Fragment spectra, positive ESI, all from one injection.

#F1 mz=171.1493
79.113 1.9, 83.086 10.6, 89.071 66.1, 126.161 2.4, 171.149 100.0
Ion C9H19N2O+, likely [M+H]+ of C9H18N2O; structure open. Retention 0.1 min.
Peaks: 83.086 C6H11+ (C3H8N2O lost) | 89.071 C3H9N2O+ (C6H10 lost) | 171.149 C9H19N2O+ precursor

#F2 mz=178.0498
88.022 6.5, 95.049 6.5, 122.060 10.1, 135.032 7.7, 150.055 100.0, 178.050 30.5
Ion C9H8NO3+, likely [M+H]+ of C9H7NO3; structure open. Retention 0.4 min.
Structure candidates for C9H7NO3 [M+H]+, most likely first: 5-Methoxyisatin, COc1ccc2c(c1)C(=O)C(=O)N2: 0.18 | something else: 0.82
Peaks: 95.049 C6H7O+ (C3HNO2 lost) | 122.060 C7H8NO+ (C2O2 lost) | 150.055 C8H8NO2+ (CO lost) | 178.050 C9H8NO3+ precursor

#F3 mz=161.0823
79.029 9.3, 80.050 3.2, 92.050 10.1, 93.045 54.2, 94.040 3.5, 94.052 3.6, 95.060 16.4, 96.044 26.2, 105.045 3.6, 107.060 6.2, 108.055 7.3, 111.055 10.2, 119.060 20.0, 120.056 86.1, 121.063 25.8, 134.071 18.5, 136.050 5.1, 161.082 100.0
Composition C8H9N4+; not identified further. Retention 0.5 min.
Peaks: 79.029 C4H3N2+ (C4H6N2 lost) | 92.050 C6H6N+ (C2H3N3 lost) | 93.045 C5H5N2+ (C3H4N2 lost) | 94.040 C4H4N3+ (C4H5N lost) | 95.060 C5H7N2+ (C3H2N2 lost) | 105.045 C6H5N2+ (C2H4N2 lost) | 107.060 C6H7N2+ (C2H2N2 lost) | 108.055 C5H6N3+ (C3H3N lost) | 119.060 C7H7N2+ (CH2N2 lost) | 120.056 C6H6N3+ (C2H3N lost) | 121.063 C6H7N3+• | 134.071 C7H8N3+ (HCN lost) | 161.082 C8H9N4+ precursor

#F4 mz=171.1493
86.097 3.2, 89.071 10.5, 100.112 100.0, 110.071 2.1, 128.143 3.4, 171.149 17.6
Ion C9H19N2O+, likely [M+H]+ of C9H18N2O; structure open. Retention 0.5 min.
Structure candidates for C9H18N2O [M+H]+, most likely first: 1-Cyclohexyl-3-ethylurea, CCNC(=O)NC1CCCCC1: 0.23 | 2-amino-N-cyclohexylpropanamide, CC(N)C(=O)NC1CCCCC1: 0.07 | something else: 0.70
Peaks: 89.071 C3H9N2O+ (C6H10 lost) | 100.112 C6H14N+ (C3H5NO lost) | 171.149 C9H19N2O+ precursor

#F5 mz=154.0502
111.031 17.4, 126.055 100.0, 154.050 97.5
Ion C7H8NO3+, likely [M+H]+ of C7H7NO3; structure open. Retention 0.5 min.
Peaks: 111.031 C5H5NO2+• | 126.055 C6H8NO2+ (CO lost) | 154.050 C7H8NO3+ precursor

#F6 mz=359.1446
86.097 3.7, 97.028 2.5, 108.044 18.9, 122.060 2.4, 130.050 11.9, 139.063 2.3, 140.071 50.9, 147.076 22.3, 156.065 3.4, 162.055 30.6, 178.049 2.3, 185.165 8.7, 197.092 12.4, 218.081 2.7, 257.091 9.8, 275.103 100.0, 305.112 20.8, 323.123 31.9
Ion C15H23N2O8+, likely [M+H]+ of C15H22N2O8; structure open. Retention 0.5 min.
Peaks: 108.044 C6H6NO+ | 130.050 C5H8NO3+ | 140.071 C7H10NO2+ | 147.076 C5H11N2O3+ | 162.055 C9H8NO2+ (C6H15NO6 lost) | 197.092 C9H13N2O3+ (C6H10O5 lost) | 257.091 C14H13N2O3+ (CH10O5 lost) | 275.103 C14H15N2O4+ (CH8O4 lost) | 305.112 C15H17N2O5+ (3 H2O lost) | 323.123 C15H19N2O6+ (2 H2O lost)

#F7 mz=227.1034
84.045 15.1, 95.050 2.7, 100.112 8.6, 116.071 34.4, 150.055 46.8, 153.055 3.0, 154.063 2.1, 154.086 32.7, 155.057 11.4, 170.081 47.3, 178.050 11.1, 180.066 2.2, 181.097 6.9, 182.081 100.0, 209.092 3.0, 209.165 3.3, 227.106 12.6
Composition C10H15N2O4+; not identified further. May be an in-source fragment. Retention 0.5 min.
Peaks: 84.045 C4H6NO+ (C6H9NO3 lost) | 116.071 C5H10NO2+ (C5H5NO2 lost) | 150.055 C8H8NO2+ (C2H7NO2 lost) | 154.086 C8H12NO2+ (C2H3NO2 lost) | 155.057 C7H9NO3+• | 170.081 C8H12NO3+ (C2H3NO lost) | 178.050 C9H8NO3+ (CH7NO lost) | 181.097 C9H13N2O2+ (CH2O2 lost) | 182.081 C9H12NO3+ (CH3NO lost)

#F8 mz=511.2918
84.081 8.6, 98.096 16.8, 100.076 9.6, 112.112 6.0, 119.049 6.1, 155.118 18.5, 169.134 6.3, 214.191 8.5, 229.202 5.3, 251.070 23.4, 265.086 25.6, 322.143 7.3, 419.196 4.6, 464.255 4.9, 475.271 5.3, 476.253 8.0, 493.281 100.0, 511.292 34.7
Ion C28H39N4O5+, likely [M+H]+ of C28H38N4O5; structure open. Retention 0.6 min.
Peaks: 84.081 C5H10N+ | 98.096 C6H12N+ | 100.076 C5H10NO+ | 112.112 C7H14N+ | 119.049 C8H7O+ | 155.118 C8H15N2O+ | 169.134 C9H17N2O+ | 214.191 C11H24N3O+ | 229.202 C11H25N4O+ | 251.070 C16H11O3+ | 265.086 C17H13O3+ | 419.196 C25H27N2O4+ (C3H12N2O lost) | 464.255 C27H34N3O4+ (CH5NO lost) | 475.271 C28H35N4O3+ (2 H2O lost) | 476.253 C28H34N3O4+ (H2O + NH3 lost) | 493.281 C28H37N4O4+ (H2O lost) | 511.292 C28H39N4O5+ precursor

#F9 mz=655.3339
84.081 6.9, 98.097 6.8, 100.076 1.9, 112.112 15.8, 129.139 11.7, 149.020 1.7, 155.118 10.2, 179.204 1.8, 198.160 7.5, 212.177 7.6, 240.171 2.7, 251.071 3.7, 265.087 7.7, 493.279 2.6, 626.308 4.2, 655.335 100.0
Ion C34H47N4O9+, likely [M+H]+ of C34H46N4O9; structure open. Retention 0.6 min.
Peaks: 84.081 C5H10N+ | 98.097 C6H12N+ | 100.076 C5H10NO+ | 112.112 C7H14N+ | 129.139 C7H17N2+ | 149.020 C3H5N2O5+ | 155.118 C8H15N2O+ | 198.160 C10H20N3O+ | 212.177 C11H22N3O+ | 240.171 C12H22N3O2+ | 251.071 C16H11O3+ | 265.087 C17H13O3+ | 626.308 C33H44N3O9+ (CH3N lost) | 655.335 C34H47N4O9+ precursor

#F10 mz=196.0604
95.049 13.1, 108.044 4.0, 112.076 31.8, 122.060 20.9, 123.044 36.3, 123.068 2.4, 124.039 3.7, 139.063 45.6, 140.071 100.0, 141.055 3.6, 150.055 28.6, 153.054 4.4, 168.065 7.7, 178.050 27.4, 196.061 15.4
Composition C9H10NO4+; not identified further. Retention 0.6 min.
Peaks: 95.049 C6H7O+ (C3H3NO3 lost) | 108.044 C6H6NO+ (C3H4O3 lost) | 112.076 C6H10NO+ (C3O3 lost) | 122.060 C7H8NO+ (C2H2O3 lost) | 123.044 C7H7O2+ (C2H3NO2 lost) | 139.063 C7H9NO2+• | 140.071 C7H10NO2+ (C2O2 lost) | 150.055 C8H8NO2+ (CH2O2 lost) | 153.054 C8H9O3+ (HNCO lost) | 168.065 C8H10NO3+ (CO lost) | 178.050 C9H8NO3+ (H2O lost) | 196.061 C9H10NO4+ precursor

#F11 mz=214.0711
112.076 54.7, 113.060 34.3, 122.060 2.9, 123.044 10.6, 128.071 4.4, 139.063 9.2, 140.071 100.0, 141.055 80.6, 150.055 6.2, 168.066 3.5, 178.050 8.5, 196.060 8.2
Ion C9H12NO5+, likely [M+H]+ of C9H11NO5; structure open. Retention 0.6 min.
Peaks: 112.076 C6H10NO+ (C3H2O4 lost) | 113.060 C6H9O2+ (C3H3NO3 lost) | 123.044 C7H7O2+ (C2H5NO3 lost) | 128.071 C6H10NO2+ (C3H2O3 lost) | 140.071 C7H10NO2+ (C2H2O3 lost) | 141.055 C7H9O3+ (C2H3NO2 lost) | 150.055 C8H8NO2+ (CH2O2 + H2O lost) | 178.050 C9H8NO3+ (2 H2O lost) | 196.060 C9H10NO4+ (H2O lost)

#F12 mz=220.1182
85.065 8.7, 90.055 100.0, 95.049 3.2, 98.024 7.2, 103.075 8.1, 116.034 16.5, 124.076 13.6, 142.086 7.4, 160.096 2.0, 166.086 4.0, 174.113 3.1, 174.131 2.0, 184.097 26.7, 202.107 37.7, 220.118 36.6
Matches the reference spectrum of pantothenic acid. Formula C9H17NO5, ion [M+H]+, structure OC(=O)CCNC(=O)C(O)C(C)(C)CO. Retention 0.6 min.
Peaks: 85.065 C5H9O+ (C4H9NO4 lost) | 90.055 C3H8NO2+ (C6H10O3 lost) | 95.049 C6H7O+ (C3H11NO4 lost) | 98.024 C4H4NO2+ (C5H14O3 lost) | 103.075 C5H11O2+ from *C(O)C(C)(C)CO | 116.034 C4H6NO3+ from *C(=O)NCCC(=O)O | 124.076 C7H10NO+ (C2H8O4 lost) | 142.086 C7H12NO2+ (C2H6O3 lost) | 160.096 C7H14NO3+ from *CNC(=O)C(O)C(C)(C)CO | 166.086 C9H12NO2+ (3 H2O lost) | 174.113 C8H16NO3+ (CH2O2 lost) | 184.097 C9H14NO3+ (2 H2O lost) | 202.107 C9H16NO4+ (H2O lost) | 220.118 C9H18NO5+ precursor

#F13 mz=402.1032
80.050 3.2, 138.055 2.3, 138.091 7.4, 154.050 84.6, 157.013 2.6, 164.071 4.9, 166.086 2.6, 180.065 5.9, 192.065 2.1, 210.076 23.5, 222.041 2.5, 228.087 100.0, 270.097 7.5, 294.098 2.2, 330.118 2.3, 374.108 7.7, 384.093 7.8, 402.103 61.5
Precursor ion composition C16H20NO11+; no structure assigned. Retention 0.7 min.
Peaks: 138.091 C8H12NO+ | 154.050 C7H8NO3+ | 164.071 C9H10NO2+ | 180.065 C9H10NO3+ | 210.076 C10H12NO4+ (C6H8O7 lost) | 228.087 C10H14NO5+ (C6H6O6 lost) | 270.097 C12H16NO6+ (C4H4O5 lost) | 374.108 C15H20NO10+ (CO lost) | 384.093 C16H18NO10+ (H2O lost) | 402.103 C16H20NO11+ precursor

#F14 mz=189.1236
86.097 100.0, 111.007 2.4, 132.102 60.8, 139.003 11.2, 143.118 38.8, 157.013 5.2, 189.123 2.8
Ion C8H17N2O3+, likely [M+H]+ of C8H16N2O3; structure open. Class: Carboxylic acids and derivatives. Retention 0.7 min.
Structure candidates for C8H16N2O3 [M+H]+, most likely first: Gly-Ile, CCC(C)C(NC(=O)CN)C(=O)O: 0.15 | Gly-Leu, CC(C)CC(NC(=O)CN)C(=O)O: 0.12 | something else: 0.73
Peaks: 86.097 C5H12N+ (C3H5NO3 lost) | 132.102 C6H14NO2+ (C2H3NO lost) | 143.118 C7H15N2O+ (CH2O2 lost) | 189.123 C8H17N2O3+ precursor

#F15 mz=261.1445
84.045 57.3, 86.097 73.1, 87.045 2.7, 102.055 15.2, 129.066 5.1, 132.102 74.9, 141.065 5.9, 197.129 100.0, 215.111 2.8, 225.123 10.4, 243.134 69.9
Ion C11H21N2O5+, likely [M+H]+ of C11H20N2O5; structure open. Class: Carboxylic acids and derivatives. Retention 0.7 min.
Structure candidates for C11H20N2O5 [M+H]+, most likely first: Glu-Leu, CC(C)CC(NC(=O)C(N)CCC(=O)O)C(=O)O: 0.50 | glutamylisoleucine, CCC(C)C(NC(=O)C(N)CCC(=O)O)C(=O)O: 0.04 | something else: 0.46
Peaks: 84.045 C4H6NO+ (C7H15NO4 lost) | 86.097 C5H12N+ (C6H9NO5 lost) | 102.055 C4H8NO2+ (C7H13NO3 lost) | 129.066 C5H9N2O2+ (C6H12O3 lost) | 132.102 C6H14NO2+ (C5H7NO3 lost) | 141.065 C6H9N2O2+ (C5H12O3 lost) | 197.129 C10H17N2O2+ (CH2O2 + H2O lost) | 225.123 C11H17N2O3+ (2 H2O lost) | 243.134 C11H19N2O4+ (H2O lost)

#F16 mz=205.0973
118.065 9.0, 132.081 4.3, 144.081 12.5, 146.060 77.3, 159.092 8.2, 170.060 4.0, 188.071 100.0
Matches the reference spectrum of Tryptophan. Formula C11H12N2O2, ion [M+H]+, structure NC(Cc1c[nH]c2ccccc12)C(=O)O. Alternative with the same formula: O=C(O)CNCc1c[nH]c2ccccc12. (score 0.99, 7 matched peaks). Retention 1.1 min.
Peaks: 118.065 C8H8N+ (C3H5NO2 lost) | 132.081 C9H10N+ (C2H3NO2 lost) | 144.081 C10H10N+ (CH3NO2 lost) | 146.060 C9H8NO+ (C2H5NO lost) | 159.092 C10H11N2+ (CH2O2 lost) | 170.060 C11H8NO+ (H2O + NH3 lost) | 188.071 C11H10NO2+ (NH3 lost)

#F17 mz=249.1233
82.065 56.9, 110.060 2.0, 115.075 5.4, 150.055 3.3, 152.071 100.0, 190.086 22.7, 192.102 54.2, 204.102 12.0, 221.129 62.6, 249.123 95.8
Ion C13H17N2O3+, likely [M+H]+ of C13H16N2O3; structure open. Retention 1.2 min.
Peaks: 82.065 C5H8N+ (C8H9NO3 lost) | 115.075 C6H11O2+ (C7H6N2O lost) | 152.071 C8H10NO2+ (C5H7NO lost) | 190.086 C11H12NO2+ (C2H5NO lost) | 192.102 C11H14NO2+ (C2H3NO lost) | 204.102 C12H14NO2+ (CH3NO lost) | 221.129 C12H17N2O2+ (CO lost) | 249.123 C13H17N2O3+ precursor

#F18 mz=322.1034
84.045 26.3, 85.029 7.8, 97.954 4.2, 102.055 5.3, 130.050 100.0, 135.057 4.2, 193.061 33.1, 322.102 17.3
Composition C14H16N3O6+; not identified further. Class: Carboxylic acids and derivatives. Retention 1.3 min.
Peaks: 84.045 C4H6NO+ | 85.029 C4H5O2+ | 102.055 C4H8NO2+ | 130.050 C5H8NO3+ (C9H8N2O3 lost) | 193.061 C9H9N2O3+ (C5H7NO3 lost) | 322.102 C14H16N3O6+ precursor

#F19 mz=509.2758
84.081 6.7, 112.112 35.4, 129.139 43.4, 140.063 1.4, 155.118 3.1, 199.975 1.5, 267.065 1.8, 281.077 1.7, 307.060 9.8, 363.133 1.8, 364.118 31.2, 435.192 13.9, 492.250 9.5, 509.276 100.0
Ion C28H37N4O5+, likely [M+H]+ of C28H36N4O5; structure open. Retention 1.4 min.
Peaks: 84.081 C5H10N+ | 112.112 C7H14N+ | 129.139 C7H17N2+ | 155.118 C8H15N2O+ | 267.065 C16H11O4+ | 307.060 C18H11O5+ | 363.133 C21H19N2O4+ (C7H18N2O lost) | 364.118 C21H18NO5+ (C7H19N3 lost) | 435.192 C25H27N2O5+ (C3H10N2 lost) | 492.250 C28H34N3O5+ (NH3 lost) | 509.276 C28H37N4O5+ precursor

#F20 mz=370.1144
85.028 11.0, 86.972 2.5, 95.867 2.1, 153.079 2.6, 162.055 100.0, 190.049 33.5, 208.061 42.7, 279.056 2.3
Ion C16H20NO9+, likely [M+H]+ of C16H19NO9; structure open. Retention 1.5 min.
Structure candidates for C16H19NO9 [M+H]+, most likely first: 7-hydroxy-2-oxindole-3-acetic acid beta-glucoside, O=C(O)CC1C(=O)Nc2c(OC3OC(CO)C(O)C(O)C3O)cccc21: 0.15 | something else: 0.85
Peaks: 85.028 C4H5O2+ | 162.055 C9H8NO2+ | 190.049 C10H8NO3+ (C6H12O6 lost) | 208.061 C10H10NO4+ (C6H10O5 lost)

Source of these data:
Organism or sample type: Zea mays
Acquired on: Q-Exactive
Preparation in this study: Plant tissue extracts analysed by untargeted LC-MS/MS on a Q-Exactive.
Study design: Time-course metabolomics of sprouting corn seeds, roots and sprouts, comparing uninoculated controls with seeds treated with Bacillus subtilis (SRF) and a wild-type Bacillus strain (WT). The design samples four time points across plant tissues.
Material: root
Time: time point T2
Treatment: uninoculated control
Study: Corn Time Laps II
Repository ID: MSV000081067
